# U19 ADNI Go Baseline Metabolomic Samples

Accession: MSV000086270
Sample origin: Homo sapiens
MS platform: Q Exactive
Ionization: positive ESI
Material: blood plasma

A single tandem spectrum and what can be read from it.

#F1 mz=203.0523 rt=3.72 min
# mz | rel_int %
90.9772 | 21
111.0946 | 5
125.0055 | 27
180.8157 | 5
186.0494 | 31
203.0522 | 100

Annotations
F1 (203.0523): [M+H]+ of C12H10OS: Diphenylsulfoxide, [O-][S+](c1ccccc1)c1ccccc1.
Possible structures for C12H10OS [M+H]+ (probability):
- 96% Diphenylsulfoxide, [O-][S+](c1ccccc1)c1ccccc1
- 4% not listed
Peaks:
- 125.0055: C6H5OS+ (*[S+]([O-])c1ccccc1)
- 186.0494: C12H10S+•
- 203.0522: precursor
